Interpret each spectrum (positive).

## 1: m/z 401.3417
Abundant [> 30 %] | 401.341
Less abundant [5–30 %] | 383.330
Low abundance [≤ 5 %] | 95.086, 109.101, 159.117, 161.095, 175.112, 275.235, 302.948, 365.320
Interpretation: Composition C27H45O2+; not identified further.
Annotated peaks: 401.341 C27H45O2+ precursor | 383.330 C27H43O+ (H2O lost) | 365.320 C27H41+ (2 H2O lost) | 175.112 C12H15O+ | 161.095 C11H13O+ | 159.117 C12H15+ | 109.101 C8H13+ | 95.086 C7H11+

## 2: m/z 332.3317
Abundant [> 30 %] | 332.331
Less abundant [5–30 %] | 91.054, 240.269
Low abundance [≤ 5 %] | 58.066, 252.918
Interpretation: Benzyl-dimethyl-tetradecylammonium, CCCCCCCCCCCCCC[N+](C)(C)Cc1ccccc1 or a close isomer (C23H42N, [M]+). Class: Benzene and substituted derivatives.
Annotated peaks: 332.331 C23H42N+ precursor | 240.269 C16H34N+ (C7H8 lost) | 91.054 C7H7+ | 58.066 C3H8N+
Possible structures for C23H42N [M]+ (probability): Benzyl-dimethyl-tetradecylammonium, CCCCCCCCCCCCCC[N+](C)(C)Cc1ccccc1 95% | not listed 5%

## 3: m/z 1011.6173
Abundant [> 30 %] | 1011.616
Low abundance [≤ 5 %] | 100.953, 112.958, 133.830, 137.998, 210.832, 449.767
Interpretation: Unknown.

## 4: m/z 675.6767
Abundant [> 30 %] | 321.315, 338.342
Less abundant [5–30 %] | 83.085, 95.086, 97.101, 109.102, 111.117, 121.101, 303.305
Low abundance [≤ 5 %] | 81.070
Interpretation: Composition C44H87N2O2+; not identified further.
Annotated peaks: 338.342 C22H44NO+ | 321.315 C22H41O+ | 303.305 C22H39+ | 121.101 C9H13+ | 111.117 C8H15+ | 109.102 C8H13+ | 97.101 C7H13+ | 95.086 C7H11+ | 83.085 C6H11+ | 81.070 C6H9+

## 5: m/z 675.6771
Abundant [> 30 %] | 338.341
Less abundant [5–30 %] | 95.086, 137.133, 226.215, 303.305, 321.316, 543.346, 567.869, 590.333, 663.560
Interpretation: Composition C44H87N2O2+; not identified further.
Annotated peaks: 338.341 C22H44NO+ | 321.316 C22H41O+ | 303.305 C22H39+ | 137.133 C10H17+ | 95.086 C7H11+

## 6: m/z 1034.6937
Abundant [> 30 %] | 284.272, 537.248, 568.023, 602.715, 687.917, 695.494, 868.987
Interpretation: No annotation.

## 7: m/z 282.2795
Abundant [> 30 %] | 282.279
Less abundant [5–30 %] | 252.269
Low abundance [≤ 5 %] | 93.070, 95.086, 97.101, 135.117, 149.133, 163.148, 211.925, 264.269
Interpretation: Composition C18H36NO+; not identified further.
Annotated peaks: 282.279 C18H36NO+ precursor | 264.269 C18H34N+ (H2O lost) | 252.269 C17H34N+ (CH2O lost) | 149.133 C11H17+ (C7H19NO lost) | 135.117 C10H15+ (C8H21NO lost) | 97.101 C7H13+ (C11H23NO lost) | 95.086 C7H11+ (C11H25NO lost) | 93.070 C7H9+ (C11H27NO lost)

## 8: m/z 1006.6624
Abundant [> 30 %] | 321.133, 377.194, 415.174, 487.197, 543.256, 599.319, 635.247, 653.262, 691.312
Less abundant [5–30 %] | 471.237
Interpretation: Not annotated.

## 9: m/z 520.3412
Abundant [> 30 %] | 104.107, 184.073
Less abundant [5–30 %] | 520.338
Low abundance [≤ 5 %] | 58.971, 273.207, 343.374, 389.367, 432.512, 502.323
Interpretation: Level 3: LPC 18:2 | C26H50NO7P | [M+H]+. The chain is known only by its carbons and double bonds.
Annotated peaks: 520.338 C26H51NO7P+ precursor | 273.207 C15H29O4+ | 184.073 C5H15NO4P+ | 104.107 C5H14NO+

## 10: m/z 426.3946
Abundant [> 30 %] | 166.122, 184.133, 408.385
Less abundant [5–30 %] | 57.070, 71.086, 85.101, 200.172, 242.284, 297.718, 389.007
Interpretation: Ion C26H52NO3+, likely [M+H]+ of C26H51NO3; structure open.
Annotated peaks: 408.385 C26H50NO2+ (H2O lost) | 242.284 C16H36N+ (C10H16O3 lost) | 184.133 C10H18NO2+ | 166.122 C10H16NO+ | 85.101 C6H13+ | 71.086 C5H11+ | 57.070 C4H9+
Possible structures for C26H51NO3 [M+H]+ (probability): CCCCCCCCCCCCCCCCNC(=O)CCCCCCCCC(=O)O (in silico) 20% | not listed 80%

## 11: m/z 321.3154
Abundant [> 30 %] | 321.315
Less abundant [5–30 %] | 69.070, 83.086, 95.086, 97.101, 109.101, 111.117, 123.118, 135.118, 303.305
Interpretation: Composition C22H41O+; not identified further.
Annotated peaks: 321.315 C22H41O+ precursor | 303.305 C22H39+ (H2O lost) | 135.118 C10H15+ (C12H26O lost) | 111.117 C8H15+ | 109.101 C8H13+ | 97.101 C7H13+ | 95.086 C7H11+ | 83.086 C6H11+ | 69.070 C5H9+

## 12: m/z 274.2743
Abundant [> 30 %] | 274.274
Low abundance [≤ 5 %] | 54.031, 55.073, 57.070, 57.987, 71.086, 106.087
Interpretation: Composition C16H36NO2+; not identified further. Class: Fatty Acyls.
Annotated peaks: 274.274 C16H36NO2+ precursor | 71.086 C5H11+ | 57.070 C4H9+

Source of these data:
Organism: Homo sapiens
Mass spectrometer: Thermo Q Exactive Orbitrap
Preparation in this study: Monophasic extraction from cell plates with butanol-methanol 1:1; reversed-phase Acquity CSH C18 (100 x 2.1 mm, 1.7 um) LC, Thermo Q Exactive Orbitrap, positive mode.
Sample metadata: material: prostate cancer cells; strain: 22Rv1; genotype: THEM6 knockout 2 (CRISPR); extract: butanol-methanol 1:1; condition: 22rv1_T6_KO2
Dataset: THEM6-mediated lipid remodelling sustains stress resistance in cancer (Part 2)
